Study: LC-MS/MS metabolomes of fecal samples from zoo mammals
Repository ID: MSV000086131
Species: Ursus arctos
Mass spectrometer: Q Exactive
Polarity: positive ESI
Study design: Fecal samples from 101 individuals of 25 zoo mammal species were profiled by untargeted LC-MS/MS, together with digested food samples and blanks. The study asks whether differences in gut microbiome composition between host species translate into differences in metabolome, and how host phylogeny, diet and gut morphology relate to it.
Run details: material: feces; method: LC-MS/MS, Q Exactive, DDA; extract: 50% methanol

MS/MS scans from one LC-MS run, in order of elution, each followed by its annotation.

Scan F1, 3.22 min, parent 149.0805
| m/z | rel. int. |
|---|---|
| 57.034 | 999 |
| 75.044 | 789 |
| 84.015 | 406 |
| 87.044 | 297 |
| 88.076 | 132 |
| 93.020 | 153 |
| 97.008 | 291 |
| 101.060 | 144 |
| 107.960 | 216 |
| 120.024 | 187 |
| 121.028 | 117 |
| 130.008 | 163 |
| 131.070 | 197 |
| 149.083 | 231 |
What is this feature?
Composition C6H13O4+; not identified further.
Peak assignments: m/z 131.070 C6H11O3+ loss of H2O; m/z 101.060 C5H9O2+ loss of CH4O2; m/z 87.044 C4H7O2+ loss of C2H6O2; m/z 75.044 C3H7O2+ loss of C3H6O2; m/z 57.034 C3H5O+ loss of C3H8O3

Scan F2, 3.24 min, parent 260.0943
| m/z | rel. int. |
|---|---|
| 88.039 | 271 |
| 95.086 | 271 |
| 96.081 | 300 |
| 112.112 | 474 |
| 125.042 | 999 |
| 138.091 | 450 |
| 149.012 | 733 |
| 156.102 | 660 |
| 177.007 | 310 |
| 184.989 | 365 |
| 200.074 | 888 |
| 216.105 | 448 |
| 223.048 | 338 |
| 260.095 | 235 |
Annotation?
Likely formula C11H17NO4S ([M+H]+, ion C11H18NO4S+).
Peak assignments: m/z 260.095 C11H18NO4S+ precursor; m/z 216.105 C10H18NO2S+ loss of CO2; m/z 200.074 C9H14NO2S+ loss of C2H4O2; m/z 156.102 C8H14NO2+ loss of C3H4O2S; m/z 138.091 C8H12NO+ loss of C3H6O3S; m/z 125.042 C7H9S+ loss of C4H9NO4; m/z 112.112 C7H14N+ loss of C4H4O4S; m/z 96.081 C6H10N+ loss of C5H8O4S; m/z 95.086 C7H11+ loss of C4H7NO4S; m/z 88.039 C3H6NO2+ loss of C8H12O2S

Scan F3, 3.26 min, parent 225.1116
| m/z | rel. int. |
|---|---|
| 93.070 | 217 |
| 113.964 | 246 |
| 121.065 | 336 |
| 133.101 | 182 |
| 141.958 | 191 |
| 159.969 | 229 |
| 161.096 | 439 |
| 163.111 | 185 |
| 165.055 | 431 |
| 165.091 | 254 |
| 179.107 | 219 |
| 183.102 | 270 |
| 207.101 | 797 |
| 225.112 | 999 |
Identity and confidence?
Composition C12H17O4+; not identified further.
Peak assignments: m/z 225.112 C12H17O4+ precursor; m/z 207.101 C12H15O3+ loss of H2O; m/z 183.102 C10H15O3+ loss of C2H2O; m/z 179.107 C11H15O2+ loss of CH2O2; m/z 165.091 C10H13O2+ loss of C2H4O2; m/z 165.055 C9H9O3+ loss of C3H8O; m/z 163.111 C11H15O+ loss of CH2O3; m/z 161.096 C11H13O+ loss of CH2O2 + H2O; m/z 133.101 C10H13+ loss of C2H4O4; m/z 121.065 C8H9O+ loss of C4H8O3; m/z 93.070 C7H9+ loss of C5H8O4

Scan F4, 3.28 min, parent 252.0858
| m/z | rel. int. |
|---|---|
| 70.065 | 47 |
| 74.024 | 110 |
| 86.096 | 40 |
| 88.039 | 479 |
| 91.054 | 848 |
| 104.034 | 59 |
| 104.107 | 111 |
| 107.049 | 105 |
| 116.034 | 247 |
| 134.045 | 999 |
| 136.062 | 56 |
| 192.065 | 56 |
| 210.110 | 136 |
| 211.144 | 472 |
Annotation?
Tentative: Phenylacetylaspartic acid (C12H13NO5, [M+H]+), O=C(O)CC(NC(=O)Cc1ccccc1)C(=O)O, or a close isomer. Class: Carboxylic acids and derivatives.
Peak assignments: m/z 134.045 C4H8NO4+ loss of C8H6O; m/z 116.034 C4H6NO3+ loss of C8H8O2; m/z 91.054 C7H7+ loss of C5H7NO5; m/z 88.039 C3H6NO2+ loss of C9H8O3; m/z 74.024 C2H4NO2+ loss of C10H10O3

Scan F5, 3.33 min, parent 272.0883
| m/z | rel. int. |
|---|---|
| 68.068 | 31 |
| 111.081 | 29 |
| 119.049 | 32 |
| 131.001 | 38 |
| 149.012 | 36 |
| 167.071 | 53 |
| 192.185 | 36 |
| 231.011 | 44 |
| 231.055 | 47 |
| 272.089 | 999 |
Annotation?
Unassigned.

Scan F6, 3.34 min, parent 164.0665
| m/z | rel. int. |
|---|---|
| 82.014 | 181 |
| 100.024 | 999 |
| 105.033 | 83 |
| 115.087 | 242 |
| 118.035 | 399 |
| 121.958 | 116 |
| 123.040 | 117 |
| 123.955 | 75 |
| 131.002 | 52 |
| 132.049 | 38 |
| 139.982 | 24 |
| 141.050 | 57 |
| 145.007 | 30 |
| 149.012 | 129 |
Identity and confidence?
No confident match or formula.

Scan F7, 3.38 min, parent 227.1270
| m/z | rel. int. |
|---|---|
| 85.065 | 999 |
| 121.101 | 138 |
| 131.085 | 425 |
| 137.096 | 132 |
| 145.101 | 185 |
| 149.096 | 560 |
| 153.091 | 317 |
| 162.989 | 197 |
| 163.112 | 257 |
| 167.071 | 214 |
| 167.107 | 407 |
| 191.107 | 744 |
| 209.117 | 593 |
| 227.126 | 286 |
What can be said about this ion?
Tentative: 12-hydroxyjasmonic acid (C12H18O4, [M+H]+), O=C(O)CC1CCC(=O)C1CC=CCCO, or a close isomer.
Peak assignments: m/z 227.126 C12H19O4+ precursor; m/z 209.117 C12H17O3+ loss of H2O; m/z 191.107 C12H15O2+ loss of 2 H2O; m/z 167.107 C10H15O2+ loss of C2H4O2; m/z 163.112 C11H15O+ loss of CH2O2 + H2O; m/z 149.096 C10H13O+ loss of C2H6O3; m/z 145.101 C11H13+ loss of CH6O4; m/z 137.096 C9H13O+ loss of C3H6O3; m/z 131.085 C10H11+ loss of C2H8O4; m/z 85.065 C5H9O+ loss of C7H10O3

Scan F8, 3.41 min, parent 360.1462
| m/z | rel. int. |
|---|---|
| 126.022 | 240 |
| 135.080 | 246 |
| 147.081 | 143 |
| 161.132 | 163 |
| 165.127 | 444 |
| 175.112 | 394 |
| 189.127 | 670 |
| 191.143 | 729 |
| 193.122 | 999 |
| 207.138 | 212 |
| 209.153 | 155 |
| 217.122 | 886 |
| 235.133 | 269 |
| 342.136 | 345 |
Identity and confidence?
Composition C16H26NO6S+; not identified further.
Peak assignments: m/z 342.136 C16H24NO5S+ loss of H2O; m/z 235.133 C14H19O3+ loss of C2H7NO3S; m/z 217.122 C14H17O2+ loss of C2H9NO4S; m/z 209.153 C13H21O2+ loss of C3H5NO4S; m/z 207.138 C13H19O2+ loss of C3H7NO4S; m/z 193.122 C12H17O2+ loss of C4H9NO4S; m/z 191.143 C13H19O+ loss of C3H7NO5S; m/z 189.127 C13H17O+ loss of C3H9NO5S; m/z 175.112 C12H15O+ loss of C4H11NO5S; m/z 165.127 C11H17O+ loss of C5H9NO5S; m/z 161.132 C12H17+ loss of C4H9NO6S; m/z 147.081 C10H11O+; m/z 135.080 C9H11O+; m/z 126.022 C2H8NO3S+

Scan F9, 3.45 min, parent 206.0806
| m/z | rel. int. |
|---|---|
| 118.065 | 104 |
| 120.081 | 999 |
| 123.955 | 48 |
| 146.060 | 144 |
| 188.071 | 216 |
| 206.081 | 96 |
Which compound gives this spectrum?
Composition C11H12NO3+; not identified further. May be an in-source fragment.
Peak assignments: m/z 206.081 C11H12NO3+ precursor; m/z 188.071 C11H10NO2+ loss of H2O; m/z 146.060 C9H8NO+ loss of C2H4O2; m/z 120.081 C8H10N+ loss of C3H2O3; m/z 118.065 C8H8N+ loss of C3H4O3

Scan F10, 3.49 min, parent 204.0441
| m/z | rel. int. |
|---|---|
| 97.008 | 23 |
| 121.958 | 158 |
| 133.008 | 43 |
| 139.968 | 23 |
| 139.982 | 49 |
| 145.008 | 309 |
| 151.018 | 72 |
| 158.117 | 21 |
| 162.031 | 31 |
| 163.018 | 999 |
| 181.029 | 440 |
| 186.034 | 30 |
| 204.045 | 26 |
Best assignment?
Unassigned.

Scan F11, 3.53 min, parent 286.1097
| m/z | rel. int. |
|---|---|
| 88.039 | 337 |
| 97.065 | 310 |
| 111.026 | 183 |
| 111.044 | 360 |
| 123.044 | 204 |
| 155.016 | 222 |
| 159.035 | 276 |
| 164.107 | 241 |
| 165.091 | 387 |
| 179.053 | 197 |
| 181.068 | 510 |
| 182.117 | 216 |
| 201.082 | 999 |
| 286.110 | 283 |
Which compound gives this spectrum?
Composition C13H20NO4S+; not identified further. Likely class: Carboxylic acids and derivatives.
Peak assignments: m/z 286.110 C13H20NO4S+ precursor; m/z 182.117 C10H16NO2+ loss of C3H4O2S; m/z 181.068 C10H13OS+ loss of C3H7NO3; m/z 179.053 C10H11OS+ loss of C3H9NO3; m/z 165.091 C10H13O2+ loss of C3H7NO2S; m/z 164.107 C10H14NO+ loss of C3H6O3S; m/z 155.016 C7H7O2S+ loss of C6H13NO2; m/z 123.044 C7H7O2+ loss of C6H13NO2S; m/z 111.044 C6H7O2+ loss of C7H13NO2S; m/z 111.026 C6H7S+ loss of C7H13NO4; m/z 97.065 C6H9O+ loss of C7H11NO3S; m/z 88.039 C3H6NO2+ loss of C10H14O2S

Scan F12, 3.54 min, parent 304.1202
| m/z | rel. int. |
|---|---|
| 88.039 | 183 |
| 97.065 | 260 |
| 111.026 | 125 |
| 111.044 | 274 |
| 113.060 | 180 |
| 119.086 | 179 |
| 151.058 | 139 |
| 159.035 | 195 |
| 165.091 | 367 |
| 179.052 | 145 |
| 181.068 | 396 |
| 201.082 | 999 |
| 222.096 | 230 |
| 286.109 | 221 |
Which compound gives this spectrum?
Likely formula C13H21NO5S ([M+H]+, ion C13H22NO5S+).
Peak assignments: m/z 222.096 C12H16NOS+ loss of CH6O4; m/z 181.068 C10H13OS+ loss of C3H9NO4; m/z 179.052 C10H11OS+ loss of C3H11NO4; m/z 165.091 C10H13O2+ loss of C3H9NO3S; m/z 151.058 C9H11S+ loss of C4H11NO5; m/z 119.086 C9H11+ loss of C4H11NO5S; m/z 113.060 C6H9O2+ loss of C7H13NO3S; m/z 111.044 C6H7O2+ loss of C7H15NO3S; m/z 111.026 C6H7S+ loss of C7H15NO5; m/z 97.065 C6H9O+; m/z 88.039 C3H6NO2+

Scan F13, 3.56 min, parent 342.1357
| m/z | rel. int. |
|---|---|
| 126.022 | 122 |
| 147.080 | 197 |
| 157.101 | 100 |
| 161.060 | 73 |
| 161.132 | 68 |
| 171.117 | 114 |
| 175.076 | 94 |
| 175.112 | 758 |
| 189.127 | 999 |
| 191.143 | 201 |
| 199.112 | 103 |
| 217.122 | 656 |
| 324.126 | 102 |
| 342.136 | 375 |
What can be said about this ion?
Composition C16H24NO5S+; not identified further.
Peak assignments: m/z 342.136 C16H24NO5S+ precursor; m/z 324.126 C16H22NO4S+ loss of H2O; m/z 217.122 C14H17O2+ loss of C2H7NO3S; m/z 199.112 C14H15O+ loss of C2H9NO4S; m/z 191.143 C13H19O+ loss of C3H5NO4S; m/z 189.127 C13H17O+ loss of C3H7NO4S; m/z 175.112 C12H15O+ loss of C4H9NO4S; m/z 175.076 C11H11O2+ loss of C5H13NO3S; m/z 171.117 C13H15+ loss of C3H9NO5S; m/z 161.132 C12H17+ loss of C4H7NO5S; m/z 161.060 C10H9O2+ loss of C6H15NO3S; m/z 157.101 C12H13+ loss of C4H11NO5S; m/z 147.080 C10H11O+ loss of C6H13NO4S; m/z 126.022 C2H8NO3S+

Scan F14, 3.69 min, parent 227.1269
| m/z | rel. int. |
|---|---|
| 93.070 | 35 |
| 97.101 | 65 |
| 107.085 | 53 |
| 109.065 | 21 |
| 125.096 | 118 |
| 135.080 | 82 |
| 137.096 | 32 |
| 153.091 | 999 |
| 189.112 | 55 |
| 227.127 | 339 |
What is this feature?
Composition C12H19O4+; not identified further.
Peak assignments: m/z 227.127 C12H19O4+ precursor; m/z 189.112 C9H17O4+ loss of C3H2; m/z 153.091 C9H13O2+ loss of C3H6O2; m/z 135.080 C9H11O+ loss of C3H8O3; m/z 125.096 C8H13O+ loss of C4H6O3; m/z 107.085 C8H11+ loss of C4H8O4; m/z 97.101 C7H13+ loss of C5H6O4

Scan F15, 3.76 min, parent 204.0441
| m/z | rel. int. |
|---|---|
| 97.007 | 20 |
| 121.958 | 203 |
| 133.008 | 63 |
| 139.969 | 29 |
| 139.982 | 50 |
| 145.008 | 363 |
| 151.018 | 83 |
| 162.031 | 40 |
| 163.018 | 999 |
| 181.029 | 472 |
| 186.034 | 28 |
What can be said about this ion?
Not annotated.

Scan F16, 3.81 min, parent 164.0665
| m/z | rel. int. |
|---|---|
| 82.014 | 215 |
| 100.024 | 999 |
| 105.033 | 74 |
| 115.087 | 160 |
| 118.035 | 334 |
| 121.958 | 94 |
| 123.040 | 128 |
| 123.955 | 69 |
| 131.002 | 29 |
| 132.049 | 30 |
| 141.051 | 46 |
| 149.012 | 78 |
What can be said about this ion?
Unassigned.

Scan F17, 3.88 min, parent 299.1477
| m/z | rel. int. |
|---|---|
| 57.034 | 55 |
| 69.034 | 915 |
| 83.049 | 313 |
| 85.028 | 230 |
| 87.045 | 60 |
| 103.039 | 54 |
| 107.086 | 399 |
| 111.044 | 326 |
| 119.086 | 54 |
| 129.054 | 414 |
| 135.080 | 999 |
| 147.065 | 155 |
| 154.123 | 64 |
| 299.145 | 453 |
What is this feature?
Likely formula C15H22O6 ([M+H]+, ion C15H23O6+).
Peak assignments: m/z 147.065 C6H11O4+ loss of C9H12O2; m/z 135.080 C9H11O+ loss of C6H12O5; m/z 129.054 C6H9O3+ loss of C9H14O3; m/z 119.086 C9H11+ loss of C6H12O6; m/z 111.044 C6H7O2+ loss of C9H16O4; m/z 107.086 C8H11+ loss of C7H12O6; m/z 103.039 C4H7O3+ loss of C11H16O3; m/z 87.045 C4H7O2+; m/z 85.028 C4H5O2+; m/z 83.049 C5H7O+; m/z 69.034 C4H5O+; m/z 57.034 C3H5O+
Structure candidates for C15H22O6 [M+H]+, most likely first: Cc1ccc(C2OCC(O)C(C(O)C(O)CO)O2)cc1C (14%); Cc1ccc(C2OC(CO)C(O)C(C(O)CO)O2)cc1C (11%); Cc1ccc(C2OCC(O)C(C(O)C(O)CO)O2)c(C)c1 (5%); not listed (70%)

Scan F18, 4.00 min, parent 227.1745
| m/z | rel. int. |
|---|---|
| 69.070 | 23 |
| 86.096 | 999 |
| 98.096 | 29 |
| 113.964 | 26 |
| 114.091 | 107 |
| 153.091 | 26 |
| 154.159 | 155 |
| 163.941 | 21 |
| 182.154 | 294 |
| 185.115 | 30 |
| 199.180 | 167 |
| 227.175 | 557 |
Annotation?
Likely formula C12H22N2O2 ([M+H]+, ion C12H23N2O2+).
Peak assignments: m/z 227.175 C12H23N2O2+ precursor; m/z 199.180 C11H23N2O+ loss of CO; m/z 182.154 C11H20NO+ loss of CH3NO; m/z 154.159 C10H20N+ loss of C2H3NO2; m/z 114.091 C6H12NO+ loss of C6H11NO; m/z 86.096 C5H12N+ loss of C7H11NO2
Structure candidates for C12H22N2O2 [M+H]+, most likely first: Cyclo(L-leucyl-leucyl), CC(C)CC1NC(=O)C(CC(C)C)NC1=O (51%); Cyclo-(Leu-Ile), CCC(C)C1N=C(O)C(CC(C)C)N=C1O (4%); not listed (45%)

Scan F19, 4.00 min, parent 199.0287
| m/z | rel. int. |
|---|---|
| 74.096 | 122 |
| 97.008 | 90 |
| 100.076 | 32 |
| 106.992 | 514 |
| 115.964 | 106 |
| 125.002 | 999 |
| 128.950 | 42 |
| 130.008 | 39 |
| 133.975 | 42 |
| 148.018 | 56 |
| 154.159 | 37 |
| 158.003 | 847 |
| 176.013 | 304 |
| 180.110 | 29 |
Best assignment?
Unknown.

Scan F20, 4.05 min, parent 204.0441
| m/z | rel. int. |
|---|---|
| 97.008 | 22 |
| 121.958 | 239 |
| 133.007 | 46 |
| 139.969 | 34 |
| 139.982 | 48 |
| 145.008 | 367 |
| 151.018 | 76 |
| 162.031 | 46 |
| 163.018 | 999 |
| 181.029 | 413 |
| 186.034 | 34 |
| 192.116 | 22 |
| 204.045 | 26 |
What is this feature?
No annotation.

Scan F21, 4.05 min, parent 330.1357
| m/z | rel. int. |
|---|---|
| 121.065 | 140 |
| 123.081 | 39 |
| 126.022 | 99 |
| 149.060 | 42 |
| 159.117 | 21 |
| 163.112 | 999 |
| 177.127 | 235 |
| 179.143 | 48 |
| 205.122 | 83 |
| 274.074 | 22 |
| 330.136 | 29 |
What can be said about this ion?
Composition C15H24NO5S+; not identified further.
Peak assignments: m/z 330.136 C15H24NO5S+ precursor; m/z 205.122 C13H17O2+ loss of C2H7NO3S; m/z 179.143 C12H19O+ loss of C3H5NO4S; m/z 177.127 C12H17O+ loss of C3H7NO4S; m/z 163.112 C11H15O+ loss of C4H9NO4S; m/z 149.060 C9H9O2+ loss of C6H15NO3S; m/z 126.022 C2H8NO3S+; m/z 121.065 C8H9O+

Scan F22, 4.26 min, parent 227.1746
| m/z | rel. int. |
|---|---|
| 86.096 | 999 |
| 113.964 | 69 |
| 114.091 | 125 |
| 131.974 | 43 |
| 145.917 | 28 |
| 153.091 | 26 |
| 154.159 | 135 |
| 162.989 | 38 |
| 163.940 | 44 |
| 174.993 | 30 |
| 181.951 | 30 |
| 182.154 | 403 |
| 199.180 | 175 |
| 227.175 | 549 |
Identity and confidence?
Likely formula C12H22N2O2 ([M+H]+, ion C12H23N2O2+). Likely class: Carboxylic acids and derivatives.
Peak assignments: m/z 227.175 C12H23N2O2+ precursor; m/z 199.180 C11H23N2O+ loss of CO; m/z 182.154 C11H20NO+ loss of CH3NO; m/z 154.159 C10H20N+ loss of C2H3NO2; m/z 114.091 C6H12NO+ loss of C6H11NO; m/z 86.096 C5H12N+ loss of C7H11NO2
Structure candidates for C12H22N2O2 [M+H]+, most likely first: Cyclo(L-leucyl-leucyl), CC(C)CC1NC(=O)C(CC(C)C)NC1=O (51%); Cyclo-(Leu-Ile), CCC(C)C1N=C(O)C(CC(C)C)N=C1O (4%); not listed (45%)

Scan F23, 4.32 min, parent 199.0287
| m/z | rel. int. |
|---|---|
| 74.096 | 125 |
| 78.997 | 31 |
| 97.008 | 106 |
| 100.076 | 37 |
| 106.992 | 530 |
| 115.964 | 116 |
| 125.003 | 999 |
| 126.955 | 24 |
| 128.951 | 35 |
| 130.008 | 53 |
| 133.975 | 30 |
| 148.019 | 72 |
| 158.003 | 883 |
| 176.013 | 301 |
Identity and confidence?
No annotation.

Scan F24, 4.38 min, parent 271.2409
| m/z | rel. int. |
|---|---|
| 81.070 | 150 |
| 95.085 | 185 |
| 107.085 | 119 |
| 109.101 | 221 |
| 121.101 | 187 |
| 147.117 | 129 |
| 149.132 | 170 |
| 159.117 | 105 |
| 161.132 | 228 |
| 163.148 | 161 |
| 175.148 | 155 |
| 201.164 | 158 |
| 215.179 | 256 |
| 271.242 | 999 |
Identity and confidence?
Composition C20H31+; not identified further.
Peak assignments: m/z 271.242 C20H31+ precursor; m/z 215.179 C16H23+ loss of C4H8; m/z 201.164 C15H21+ loss of C5H10; m/z 175.148 C13H19+ loss of C7H12; m/z 163.148 C12H19+ loss of C8H12; m/z 161.132 C12H17+ loss of C8H14; m/z 159.117 C12H15+ loss of C8H16; m/z 149.132 C11H17+ loss of C9H14; m/z 147.117 C11H15+ loss of C9H16; m/z 121.101 C9H13+ loss of C11H18; m/z 109.101 C8H13+ loss of C12H18; m/z 107.085 C8H11+ loss of C12H20; m/z 95.085 C7H11+ loss of C13H20; m/z 81.070 C6H9+ loss of C14H22

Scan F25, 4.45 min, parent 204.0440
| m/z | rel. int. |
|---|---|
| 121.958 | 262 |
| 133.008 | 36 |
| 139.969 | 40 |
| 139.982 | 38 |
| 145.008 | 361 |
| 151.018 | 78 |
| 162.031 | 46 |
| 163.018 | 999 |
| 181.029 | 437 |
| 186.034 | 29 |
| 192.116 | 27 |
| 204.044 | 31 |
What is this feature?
No annotation.

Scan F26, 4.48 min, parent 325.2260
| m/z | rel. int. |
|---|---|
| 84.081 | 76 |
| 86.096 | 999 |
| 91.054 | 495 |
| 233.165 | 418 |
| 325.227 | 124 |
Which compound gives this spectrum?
Denatonium, C21H29N2O, [M]+, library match (level 2). SMILES CC[N+](CC)(CC(=O)Nc1c(C)cccc1C)Cc1ccccc1.
Peak assignments: m/z 325.227 C21H29N2O+ precursor; m/z 233.165 C14H21N2O+ loss of C7H8; m/z 91.054 C7H7+ benzyl/tropylium; m/z 86.096 C5H12N+; m/z 84.081 C5H10N+

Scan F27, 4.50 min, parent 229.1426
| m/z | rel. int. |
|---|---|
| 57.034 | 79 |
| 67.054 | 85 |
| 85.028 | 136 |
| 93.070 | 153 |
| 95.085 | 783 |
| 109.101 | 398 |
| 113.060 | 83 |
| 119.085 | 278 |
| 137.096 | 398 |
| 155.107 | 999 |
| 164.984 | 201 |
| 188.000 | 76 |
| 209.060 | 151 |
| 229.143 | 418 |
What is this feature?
Likely formula C12H20O4 ([M+H]+, ion C12H21O4+).
Peak assignments: m/z 229.143 C12H21O4+ precursor; m/z 155.107 C9H15O2+ loss of C3H6O2; m/z 137.096 C9H13O+ loss of C3H8O3; m/z 119.085 C9H11+ loss of C3H10O4; m/z 113.060 C6H9O2+ loss of C6H12O2; m/z 109.101 C8H13+ loss of C4H8O4; m/z 95.085 C7H11+ loss of C5H10O4; m/z 93.070 C7H9+ loss of C5H12O4; m/z 85.028 C4H5O2+ loss of C8H16O2; m/z 67.054 C5H7+ loss of C7H14O4; m/z 57.034 C3H5O+ loss of C9H16O3

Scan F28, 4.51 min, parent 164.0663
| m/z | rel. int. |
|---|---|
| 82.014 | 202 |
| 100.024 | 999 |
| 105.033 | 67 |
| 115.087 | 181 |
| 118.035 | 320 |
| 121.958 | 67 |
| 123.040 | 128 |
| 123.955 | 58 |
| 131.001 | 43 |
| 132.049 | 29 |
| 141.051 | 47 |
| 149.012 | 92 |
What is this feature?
Unassigned.

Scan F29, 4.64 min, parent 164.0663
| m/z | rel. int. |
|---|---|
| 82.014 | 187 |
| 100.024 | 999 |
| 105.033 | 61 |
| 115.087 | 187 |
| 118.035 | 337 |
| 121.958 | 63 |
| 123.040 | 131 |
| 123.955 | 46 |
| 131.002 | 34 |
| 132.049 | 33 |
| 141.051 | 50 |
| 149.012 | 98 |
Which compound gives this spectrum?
No confident match or formula.

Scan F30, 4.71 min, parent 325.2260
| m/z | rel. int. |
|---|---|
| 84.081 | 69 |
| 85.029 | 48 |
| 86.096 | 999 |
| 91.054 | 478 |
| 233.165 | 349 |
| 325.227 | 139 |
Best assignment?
Composition C21H29N2O+; not identified further. Likely class: Carboxylic acids and derivatives.
Peak assignments: m/z 325.227 C21H29N2O+ precursor; m/z 233.165 C14H21N2O+ loss of C7H8; m/z 91.054 C7H7+; m/z 86.096 C5H12N+; m/z 84.081 C5H10N+

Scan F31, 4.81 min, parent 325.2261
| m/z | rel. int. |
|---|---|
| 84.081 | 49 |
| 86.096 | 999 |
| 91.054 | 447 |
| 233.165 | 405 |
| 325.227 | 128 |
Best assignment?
Composition C21H29N2O+; not identified further. Likely class: Carboxylic acids and derivatives.
Peak assignments: m/z 325.227 C21H29N2O+ precursor; m/z 233.165 C14H21N2O+ loss of C7H8; m/z 91.054 C7H7+; m/z 86.096 C5H12N+; m/z 84.081 C5H10N+

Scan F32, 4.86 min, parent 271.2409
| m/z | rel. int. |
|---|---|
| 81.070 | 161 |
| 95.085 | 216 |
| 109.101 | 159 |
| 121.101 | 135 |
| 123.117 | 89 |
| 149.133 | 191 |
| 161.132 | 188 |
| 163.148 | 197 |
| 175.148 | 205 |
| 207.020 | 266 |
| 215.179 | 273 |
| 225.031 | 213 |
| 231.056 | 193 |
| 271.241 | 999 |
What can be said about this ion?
Composition C20H31+; not identified further.
Peak assignments: m/z 271.241 C20H31+ precursor; m/z 215.179 C16H23+ loss of C4H8; m/z 175.148 C13H19+ loss of C7H12; m/z 163.148 C12H19+ loss of C8H12; m/z 161.132 C12H17+ loss of C8H14; m/z 149.133 C11H17+ loss of C9H14; m/z 123.117 C9H15+ loss of C11H16; m/z 121.101 C9H13+ loss of C11H18; m/z 109.101 C8H13+ loss of C12H18; m/z 95.085 C7H11+ loss of C13H20; m/z 81.070 C6H9+ loss of C14H22

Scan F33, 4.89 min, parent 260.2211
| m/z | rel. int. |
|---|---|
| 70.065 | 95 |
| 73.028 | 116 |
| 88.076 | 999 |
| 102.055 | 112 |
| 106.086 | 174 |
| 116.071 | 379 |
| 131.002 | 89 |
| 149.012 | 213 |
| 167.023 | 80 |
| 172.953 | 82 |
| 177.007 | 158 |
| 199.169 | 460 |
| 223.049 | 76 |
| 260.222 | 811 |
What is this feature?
Likely formula C14H29NO3 ([M+H]+, ion C14H30NO3+).
Peak assignments: m/z 260.222 C14H30NO3+ precursor; m/z 199.169 C12H23O2+ loss of C2H7NO; m/z 116.071 C5H10NO2+ loss of C9H20O; m/z 106.086 C4H12NO2+ loss of C10H18O; m/z 102.055 C4H8NO2+ loss of C10H22O; m/z 88.076 C4H10NO+ loss of C10H20O2; m/z 73.028 C3H5O2+ loss of C11H25NO; m/z 70.065 C4H8N+ loss of C10H22O3
Structure candidates for C14H29NO3 [M+H]+, most likely first: N,N-bis(2-hydroxyethyl)decanamide, CCCCCCCCCC(=O)N(CCO)CCO (41%); not listed (59%)
